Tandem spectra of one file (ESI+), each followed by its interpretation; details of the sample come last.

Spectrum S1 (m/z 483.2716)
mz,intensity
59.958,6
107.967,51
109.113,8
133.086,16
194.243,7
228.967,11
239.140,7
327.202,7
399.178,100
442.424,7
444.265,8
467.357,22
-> Not annotated. Retention 21.7 min. CE 23.

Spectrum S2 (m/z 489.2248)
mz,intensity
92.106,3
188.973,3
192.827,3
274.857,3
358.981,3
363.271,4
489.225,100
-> No confident match or formula. Retention 22.5 min. CE 23.

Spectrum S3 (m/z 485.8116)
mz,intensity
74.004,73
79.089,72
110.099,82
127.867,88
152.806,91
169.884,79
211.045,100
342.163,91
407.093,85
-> Not annotated. Retention 22.8 min. CE 23.

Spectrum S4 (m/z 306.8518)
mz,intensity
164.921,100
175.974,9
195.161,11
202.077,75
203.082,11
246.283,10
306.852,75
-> No confident match or formula. Retention 22.8 min. CE 23.

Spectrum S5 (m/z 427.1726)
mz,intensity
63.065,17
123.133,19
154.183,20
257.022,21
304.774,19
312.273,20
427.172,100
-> Unknown. Retention 24.5 min. CE 23.

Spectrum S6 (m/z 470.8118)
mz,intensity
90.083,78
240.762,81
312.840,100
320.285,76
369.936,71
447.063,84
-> No confident match or formula. Retention 25.0 min. CE 23.

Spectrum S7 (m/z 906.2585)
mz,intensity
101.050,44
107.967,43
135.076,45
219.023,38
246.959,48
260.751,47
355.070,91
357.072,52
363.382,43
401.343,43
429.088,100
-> No confident match or formula. Retention 25.5 min. CE 23.

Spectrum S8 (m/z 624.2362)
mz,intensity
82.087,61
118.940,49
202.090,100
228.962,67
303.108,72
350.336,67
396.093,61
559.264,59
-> Not annotated. Retention 26.4 min. CE 23.

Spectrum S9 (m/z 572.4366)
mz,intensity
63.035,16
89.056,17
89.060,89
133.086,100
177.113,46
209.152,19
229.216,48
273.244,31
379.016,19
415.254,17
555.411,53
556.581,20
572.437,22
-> C28H62NO10+; most likely C28H58O10 as [M+NH4]+. No structure assigned. Likely class: Organooxygen compounds. Estimated probability 0.91. Retention 26.6 min. CE 23.
Peaks: 89.060: C4H9O2+ | 133.086: C6H13O3+ | 177.113: C8H17O4+ | 229.216: C14H29O2+ | 415.254: C18H39O10+ loss of C10H23N | 555.411: C28H59O10+ loss of NH3 | 572.437: C28H62NO10+ (precursor)
Candidates for C28H58O10 [M+NH4]+, with the chance of each: 55% CCCCCCCCCCOCCOCCOCCOCCOCCOCCOCCOCCOCCO | 4% CC(C)CCCCCCCOCCOCCOCCOCCOCCOCCOCCOCCOCCO | 41% not listed

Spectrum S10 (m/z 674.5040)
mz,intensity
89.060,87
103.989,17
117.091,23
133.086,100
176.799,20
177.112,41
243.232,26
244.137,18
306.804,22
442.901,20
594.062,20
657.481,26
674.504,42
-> C33H72NO12+; most likely C33H68O12 as [M+NH4]+. No structure assigned. Likely class: Organooxygen compounds. Estimated probability 0.91. Retention 26.6 min. CE 23.
Peaks: 89.060: C4H9O2+ | 117.091: C6H13O2+ | 133.086: C6H13O3+ | 177.112: C8H17O4+ | 243.232: C15H31O2+ | 674.504: C33H72NO12+ (precursor)
Candidates for C33H68O12 [M+NH4]+, with the chance of each: 51% CCCCCCCCCCCOCCOCCOCCOCCOCCOCCOCCOCCOCCOCCOCCO | 49% not listed

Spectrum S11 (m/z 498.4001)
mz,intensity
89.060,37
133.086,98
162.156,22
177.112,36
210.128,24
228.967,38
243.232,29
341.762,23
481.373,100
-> C25H56NO8+; most likely C25H52O8 as [M+NH4]+. No structure assigned. Likely class: Organooxygen compounds. Estimated probability 0.91. Retention 26.7 min. CE 23.
Peaks: 89.060: C4H9O2+ | 133.086: C6H13O3+ | 177.112: C8H17O4+ | 243.232: C15H31O2+ | 481.373: C25H53O8+ loss of NH3
Candidates for C25H52O8 [M+NH4]+, with the chance of each: 51% CCCCCCCCCCCOCCOCCOCCOCCOCCOCCOCCO | 49% not listed

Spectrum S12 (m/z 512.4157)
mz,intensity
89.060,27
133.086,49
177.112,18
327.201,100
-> C26H58NO8+; most likely C26H54O8 as [M+NH4]+. No structure assigned. Likely class: Organooxygen compounds. Estimated probability 0.95. Retention 26.7 min. CE 23.
Peaks: 89.060: C4H9O2+ | 133.086: C6H13O3+ | 177.112: C8H17O4+ | 327.201: C14H31O8+ loss of C12H27N
Candidates for C26H54O8 [M+NH4]+, with the chance of each: 14% Dodecylheptaglycol, CCCCCCCCCCCCOCCOCCOCCOCCOCCOCCOCCO | 7% CCCCCCCCCCC(C)OCCOCCOCCOCCOCCOCCOCCO (in silico) | 6% CCCCCCCC(CCCC)OCCOCCOCCOCCOCCOCCOCCO | 73% not listed

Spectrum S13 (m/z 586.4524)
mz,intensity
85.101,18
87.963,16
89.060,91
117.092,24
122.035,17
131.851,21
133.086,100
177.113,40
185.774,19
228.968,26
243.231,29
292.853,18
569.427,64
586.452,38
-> C29H64NO10+; most likely C29H60O10 as [M+NH4]+. No structure assigned. Likely class: Organooxygen compounds. Estimated probability 0.96. Retention 26.8 min. CE 23.
Peaks: 85.101: C6H13+ | 89.060: C4H9O2+ | 117.092: C6H13O2+ | 133.086: C6H13O3+ | 177.113: C8H17O4+ | 243.231: C15H31O2+ | 569.427: C29H61O10+ loss of NH3 | 586.452: C29H64NO10+ (precursor)
Candidates for C29H60O10 [M+NH4]+, with the chance of each: 52% CCCCCCCCCCCOCCOCCOCCOCCOCCOCCOCCOCCOCCO | 48% not listed

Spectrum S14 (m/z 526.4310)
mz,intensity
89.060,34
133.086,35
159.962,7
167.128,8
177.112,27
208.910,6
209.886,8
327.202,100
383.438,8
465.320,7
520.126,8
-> C27H60NO8+; most likely C27H56O8 as [M+NH4]+. No structure assigned. Likely class: Organooxygen compounds. Estimated probability 0.94. Retention 26.9 min. CE 23.
Peaks: 327.202: C14H31O8+ loss of C13H29N
Candidates for C27H56O8 [M+NH4]+, with the chance of each: 19% CCCCCCCCCCCCCOCCOCCOCCOCCOCCOCCOCCO | 10% CCCCCCCCCCCC(C)OCCOCCOCCOCCOCCOCCOCCO (in silico) | 71% not listed

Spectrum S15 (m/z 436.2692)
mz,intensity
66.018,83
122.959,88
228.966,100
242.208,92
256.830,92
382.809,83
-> Unassigned. Retention 27.0 min. CE 23.

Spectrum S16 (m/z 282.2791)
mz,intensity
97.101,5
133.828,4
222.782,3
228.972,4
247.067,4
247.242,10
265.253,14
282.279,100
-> The ion is C18H36NO+. Estimated probability 1.00. Retention 27.1 min. CE 23.
Peaks: 97.101: C7H13+ loss of C11H23NO | 247.242: C18H31+ loss of H2O + NH3 | 265.253: C18H33O+ loss of NH3 | 282.279: C18H36NO+ (precursor)

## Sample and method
Species: Homo sapiens
Acquired on: Thermo Orbitrap Exploris 240
Preparation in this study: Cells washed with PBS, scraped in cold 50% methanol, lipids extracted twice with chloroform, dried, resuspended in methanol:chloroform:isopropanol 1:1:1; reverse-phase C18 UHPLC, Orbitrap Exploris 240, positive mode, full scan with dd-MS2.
Material: cultured fibroblast cells
Strain: HFF-hTERT fibroblasts
Treatment: HCMV infection (TB40/E-GFP)
Time: 48 hours post infection
Sample: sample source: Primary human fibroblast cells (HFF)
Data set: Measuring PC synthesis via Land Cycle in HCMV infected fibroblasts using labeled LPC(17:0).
